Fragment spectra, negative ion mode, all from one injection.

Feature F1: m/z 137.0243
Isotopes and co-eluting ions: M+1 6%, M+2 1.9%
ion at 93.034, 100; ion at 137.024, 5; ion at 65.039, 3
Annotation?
Likely formula C7H6O3 ([M-H]-, ion C7H5O3-). RT 357 s. Energy setting: 35.
Chance of each structure for C7H6O3 [M-H]-: Salicylic acid, O=C(O)c1ccccc1O 27% | 4-Hydroxybenzoic acid, O=C(O)c1ccc(O)cc1 13% | 5-oxocyclohexa-1,3-diene-1-carboxylic acid, O=C1C=CC=C(C(=O)O)C1 4% | other 56%
Annotated peaks: 93.034: C6H5O- | 137.024: precursor

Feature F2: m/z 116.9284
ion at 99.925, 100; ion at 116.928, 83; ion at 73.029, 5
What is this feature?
Unknown. RT 372 s. Energy setting: 35.

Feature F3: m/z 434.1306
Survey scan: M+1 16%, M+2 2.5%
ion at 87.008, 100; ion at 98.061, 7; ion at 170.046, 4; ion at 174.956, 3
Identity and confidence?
Best ion formula, uncertain: C17H24NO12-. RT 383 s. Energy setting: 35.
Chance of each structure for C17H25NO12 [M-H]-: CC(=O)NC1C(O)CC(O)(C(=O)O)OC1C(OC(C)=O)C(COC(C)=O)OC(C)=O 33% | other 67%
Annotated peaks: 87.008: C3H3O3- | 98.061: C5H8NO- | 170.046: C7H8NO4-

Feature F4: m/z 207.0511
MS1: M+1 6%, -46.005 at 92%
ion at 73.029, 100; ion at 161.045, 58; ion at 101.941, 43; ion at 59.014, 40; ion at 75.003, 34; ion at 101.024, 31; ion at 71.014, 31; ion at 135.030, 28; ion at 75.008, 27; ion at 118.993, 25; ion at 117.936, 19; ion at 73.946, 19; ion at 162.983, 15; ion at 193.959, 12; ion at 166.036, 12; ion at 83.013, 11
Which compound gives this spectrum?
Composition C7H11O7-; not identified further. RT 391 s. Energy setting: 35.
Annotated peaks: 59.014: C2H3O2- | 71.014: C3H3O2- | 73.029: C3H5O2- | 75.008: C2H3O3- | 83.013: C4H3O2- | 101.024: C4H5O3- | 135.030: C4H7O5- | 161.045: C6H9O5-

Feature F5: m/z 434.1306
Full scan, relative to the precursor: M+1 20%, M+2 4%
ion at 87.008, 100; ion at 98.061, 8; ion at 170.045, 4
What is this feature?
Best ion formula, uncertain: C17H24NO12-. RT 415 s. Energy setting: 35.
Chance of each structure for C17H25NO12 [M-H]-: CC(=O)NC1C(O)CC(O)(C(=O)O)OC1C(OC(C)=O)C(COC(C)=O)OC(C)=O 33% | other 67%
Annotated peaks: 87.008: C3H3O3- | 98.061: C5H8NO- | 170.045: C7H8NO4-

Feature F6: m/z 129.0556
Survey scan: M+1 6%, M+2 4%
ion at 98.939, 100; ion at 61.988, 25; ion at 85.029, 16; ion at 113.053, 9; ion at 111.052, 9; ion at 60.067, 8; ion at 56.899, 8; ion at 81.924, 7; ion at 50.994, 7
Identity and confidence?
Unknown. RT 424 s. Energy setting: 35.

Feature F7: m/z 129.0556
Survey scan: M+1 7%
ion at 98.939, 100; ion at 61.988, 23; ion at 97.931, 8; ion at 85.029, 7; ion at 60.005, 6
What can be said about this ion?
No annotation. RT 440 s. Energy setting: 35.

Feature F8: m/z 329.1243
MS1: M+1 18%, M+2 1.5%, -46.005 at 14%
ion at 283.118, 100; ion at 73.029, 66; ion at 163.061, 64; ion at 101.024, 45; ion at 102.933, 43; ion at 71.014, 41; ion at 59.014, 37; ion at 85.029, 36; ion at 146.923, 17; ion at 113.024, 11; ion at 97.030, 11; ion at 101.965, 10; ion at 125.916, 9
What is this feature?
Composition C15H21O8-; not identified further. RT 452 s. Energy setting: 35.
Annotated peaks: 59.014: C2H3O2- | 71.014: C3H3O2- | 73.029: C3H5O2- | 85.029: C4H5O2- | 97.030: C5H5O2- | 101.024: C4H5O3- | 113.024: C5H5O3- | 163.061: C6H11O5- | 283.118: C14H19O6-

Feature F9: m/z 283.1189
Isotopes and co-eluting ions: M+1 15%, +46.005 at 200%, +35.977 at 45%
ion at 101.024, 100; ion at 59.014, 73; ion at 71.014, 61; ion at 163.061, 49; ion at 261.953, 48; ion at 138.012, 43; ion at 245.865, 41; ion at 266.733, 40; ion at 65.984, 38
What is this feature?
Composition C14H19O6-; not identified further. RT 462 s. Energy setting: 35.
Annotated peaks: 59.014: C2H3O2- | 71.014: C3H3O2- | 101.024: C4H5O3- | 163.061: C6H11O5-

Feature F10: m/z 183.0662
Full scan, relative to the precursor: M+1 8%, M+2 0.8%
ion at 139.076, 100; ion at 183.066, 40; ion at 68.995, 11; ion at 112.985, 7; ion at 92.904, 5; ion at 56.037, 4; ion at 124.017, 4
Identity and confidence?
Likely formula C9H12O4 ([M-H]-, ion C9H11O4-). RT 465 s. Energy setting: 35.
Chance of each structure for C9H12O4 [M-H]-: bicyclo[2.2.1]heptane-2,3-dicarboxylic acid, O=C(O)C1C2CCC(C2)C1C(=O)O 21% | 1-methylcyclohex-4-ene-1,2-dicarboxylic acid, CC1(C(=O)O)CC=CCC1C(=O)O 3% | other 76%
Annotated peaks: 139.076: C8H11O2- | 183.066: precursor

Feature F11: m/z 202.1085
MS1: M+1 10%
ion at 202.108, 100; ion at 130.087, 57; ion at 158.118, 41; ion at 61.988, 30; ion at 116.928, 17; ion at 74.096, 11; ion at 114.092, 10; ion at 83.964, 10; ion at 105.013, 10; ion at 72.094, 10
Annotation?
Composition C9H16NO4-; not identified further. RT 468 s. Energy setting: 35.
Annotated peaks: 74.096: C4H12N- | 114.092: C6H12NO- | 130.087: C6H12NO2- | 158.118: C8H16NO2- | 202.108: precursor

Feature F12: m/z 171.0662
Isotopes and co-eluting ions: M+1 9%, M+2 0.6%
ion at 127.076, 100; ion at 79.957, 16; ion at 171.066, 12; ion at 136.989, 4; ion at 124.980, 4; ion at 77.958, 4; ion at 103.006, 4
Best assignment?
Likely formula C8H12O4 ([M-H]-, ion C8H11O4-). RT 482 s. Energy setting: 35.
Chance of each structure for C8H12O4 [M-H]-: 1,4-Cyclohexanedicarboxylic acid, O=C(O)C1CCC(C(=O)O)CC1 10% | other 90%
Annotated peaks: 127.076: C7H11O2- | 171.066: precursor

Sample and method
Source: Homo sapiens
Acquired on: Thermo Fusion Tribrid Orbitrap
Clinical group: non-IBD control
Treatment: none (non-IBD control)
Material: colon biopsy
This injection: factor: Control; chromatography: Reversed phase; ACQUITY UPLC CSH C18 (100 x 1 mm, 1.7 um)
Data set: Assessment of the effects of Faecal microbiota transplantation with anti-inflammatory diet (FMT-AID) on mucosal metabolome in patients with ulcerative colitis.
